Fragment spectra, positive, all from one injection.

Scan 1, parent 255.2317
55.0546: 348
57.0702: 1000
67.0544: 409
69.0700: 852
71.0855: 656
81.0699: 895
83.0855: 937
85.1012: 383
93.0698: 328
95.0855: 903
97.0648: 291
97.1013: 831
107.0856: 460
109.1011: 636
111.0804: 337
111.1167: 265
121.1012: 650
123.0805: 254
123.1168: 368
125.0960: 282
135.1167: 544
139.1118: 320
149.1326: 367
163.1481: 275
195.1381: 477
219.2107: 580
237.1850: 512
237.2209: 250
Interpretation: Composition C16H31O2+; not identified further. Likely class: Fatty Acyls. RT = 5.7 min.
Peaks:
- m/z 55.0546 C4H7+
- m/z 57.0702 C4H9+
- m/z 67.0544 C5H7+
- m/z 69.0700 C5H9+
- m/z 71.0855 C5H11+
- m/z 81.0699 C6H9+
- m/z 83.0855 C6H11+
- m/z 85.1012 C6H13+
- m/z 93.0698 C7H9+
- m/z 95.0855 C7H11+
- m/z 97.0648 C6H9O+
- m/z 97.1013 C7H13+
- m/z 107.0856 C8H11+
- m/z 109.1011 C8H13+
- m/z 111.0804 C7H11O+
- m/z 111.1167 C8H15+
- m/z 123.0805 C8H11O+
- m/z 123.1168 C9H15+
- m/z 125.0960 C8H13O+
- m/z 135.1167 C10H15+
- m/z 139.1118 C9H15O+
- m/z 219.2107 C16H27+ loss of 2 H2O
- m/z 237.2209 C16H29O+ loss of H2O

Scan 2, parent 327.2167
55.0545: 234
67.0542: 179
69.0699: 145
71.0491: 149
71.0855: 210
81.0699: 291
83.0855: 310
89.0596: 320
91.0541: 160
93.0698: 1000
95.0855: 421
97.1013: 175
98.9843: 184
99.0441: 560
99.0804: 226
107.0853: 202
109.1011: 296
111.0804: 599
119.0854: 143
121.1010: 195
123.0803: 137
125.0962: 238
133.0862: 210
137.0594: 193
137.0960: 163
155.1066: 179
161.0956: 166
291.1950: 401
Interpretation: Composition C18H31O5+; not identified further. RT = 5.4 min.
Peaks:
- m/z 55.0545 C4H7+
- m/z 67.0542 C5H7+
- m/z 69.0699 C5H9+
- m/z 71.0491 C4H7O+
- m/z 71.0855 C5H11+
- m/z 81.0699 C6H9+
- m/z 83.0855 C6H11+
- m/z 91.0541 C7H7+
- m/z 93.0698 C7H9+
- m/z 95.0855 C7H11+
- m/z 97.1013 C7H13+
- m/z 99.0441 C5H7O2+
- m/z 99.0804 C6H11O+
- m/z 107.0853 C8H11+
- m/z 109.1011 C8H13+
- m/z 111.0804 C7H11O+
- m/z 119.0854 C9H11+
- m/z 123.0803 C8H11O+
- m/z 125.0962 C8H13O+
- m/z 137.0594 C8H9O2+
- m/z 137.0960 C9H13O+
- m/z 155.1066 C9H15O2+
- m/z 161.0956 C11H13O+
- m/z 291.1950 C18H27O3+ loss of 2 H2O

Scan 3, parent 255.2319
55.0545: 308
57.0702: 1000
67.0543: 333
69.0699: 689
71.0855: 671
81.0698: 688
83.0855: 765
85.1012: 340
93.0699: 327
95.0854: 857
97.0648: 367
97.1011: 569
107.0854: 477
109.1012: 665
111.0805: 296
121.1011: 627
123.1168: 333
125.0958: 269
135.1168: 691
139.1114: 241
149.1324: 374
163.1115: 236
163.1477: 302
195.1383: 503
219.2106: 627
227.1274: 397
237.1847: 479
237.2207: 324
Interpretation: Composition C16H31O2+; not identified further. Likely class: Fatty Acyls. RT = 5.5 min.
Peaks:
- m/z 55.0545 C4H7+
- m/z 57.0702 C4H9+
- m/z 67.0543 C5H7+
- m/z 69.0699 C5H9+
- m/z 71.0855 C5H11+
- m/z 81.0698 C6H9+
- m/z 83.0855 C6H11+
- m/z 85.1012 C6H13+
- m/z 93.0699 C7H9+
- m/z 95.0854 C7H11+
- m/z 97.0648 C6H9O+
- m/z 97.1011 C7H13+
- m/z 107.0854 C8H11+
- m/z 109.1012 C8H13+
- m/z 111.0805 C7H11O+
- m/z 123.1168 C9H15+
- m/z 125.0958 C8H13O+
- m/z 135.1168 C10H15+
- m/z 139.1114 C9H15O+
- m/z 219.2106 C16H27+ loss of 2 H2O
- m/z 237.2207 C16H29O+ loss of H2O

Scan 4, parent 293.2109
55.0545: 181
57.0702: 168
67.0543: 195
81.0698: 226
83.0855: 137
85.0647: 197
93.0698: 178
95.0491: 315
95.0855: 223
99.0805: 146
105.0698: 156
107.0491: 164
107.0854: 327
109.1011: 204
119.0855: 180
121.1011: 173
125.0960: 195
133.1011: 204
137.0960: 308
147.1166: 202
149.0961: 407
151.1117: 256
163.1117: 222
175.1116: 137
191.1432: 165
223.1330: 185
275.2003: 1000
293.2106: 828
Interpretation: Composition C18H29O3+; not identified further. Likely class: Fatty Acyls. RT = 5.4 min.
Peaks:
- m/z 55.0545 C4H7+
- m/z 57.0702 C4H9+
- m/z 67.0543 C5H7+
- m/z 81.0698 C6H9+
- m/z 83.0855 C6H11+
- m/z 85.0647 C5H9O+
- m/z 93.0698 C7H9+
- m/z 95.0491 C6H7O+
- m/z 95.0855 C7H11+
- m/z 99.0805 C6H11O+
- m/z 105.0698 C8H9+
- m/z 107.0491 C7H7O+
- m/z 107.0854 C8H11+
- m/z 109.1011 C8H13+
- m/z 119.0855 C9H11+
- m/z 125.0960 C8H13O+
- m/z 133.1011 C10H13+
- m/z 137.0960 C9H13O+
- m/z 147.1166 C11H15+
- m/z 149.0961 C10H13O+
- m/z 151.1117 C10H15O+
- m/z 163.1117 C11H15O+
- m/z 175.1116 C12H15O+
- m/z 191.1432 C13H19O+
- m/z 223.1330 C13H19O3+ loss of C5H10
- m/z 275.2003 C18H27O2+ loss of H2O
- m/z 293.2106 precursor

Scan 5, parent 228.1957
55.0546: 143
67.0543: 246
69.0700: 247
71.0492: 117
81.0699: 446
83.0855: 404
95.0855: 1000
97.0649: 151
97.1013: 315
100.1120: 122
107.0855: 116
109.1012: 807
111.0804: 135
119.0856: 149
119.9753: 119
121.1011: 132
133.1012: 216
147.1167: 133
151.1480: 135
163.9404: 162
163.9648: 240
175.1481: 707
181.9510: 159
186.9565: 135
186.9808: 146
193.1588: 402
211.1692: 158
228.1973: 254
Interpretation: Composition C13H26NO2+; not identified further. Likely class: Fatty Acyls. RT = 5.7 min.
Peaks:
- m/z 55.0546 C4H7+
- m/z 67.0543 C5H7+
- m/z 69.0700 C5H9+
- m/z 71.0492 C4H7O+
- m/z 81.0699 C6H9+
- m/z 83.0855 C6H11+
- m/z 95.0855 C7H11+
- m/z 97.0649 C6H9O+
- m/z 97.1013 C7H13+
- m/z 100.1120 C6H14N+
- m/z 107.0855 C8H11+
- m/z 109.1012 C8H13+
- m/z 111.0804 C7H11O+
- m/z 119.0856 C9H11+
- m/z 133.1012 C10H13+ loss of C3H13NO2
- m/z 147.1167 C11H15+ loss of C2H11NO2
- m/z 151.1480 C11H19+ loss of C2H7NO2
- m/z 175.1481 C13H19+ loss of 2 H2O + NH3
- m/z 193.1588 C13H21O+ loss of H2O + NH3
- m/z 211.1692 C13H23O2+ loss of NH3
- m/z 228.1973 precursor

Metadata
Instrument: Q Exactive
Method: C18 positive ESI Q Exactive Plus
Run type: blank
Title: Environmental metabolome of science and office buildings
Tags: built environment
Repository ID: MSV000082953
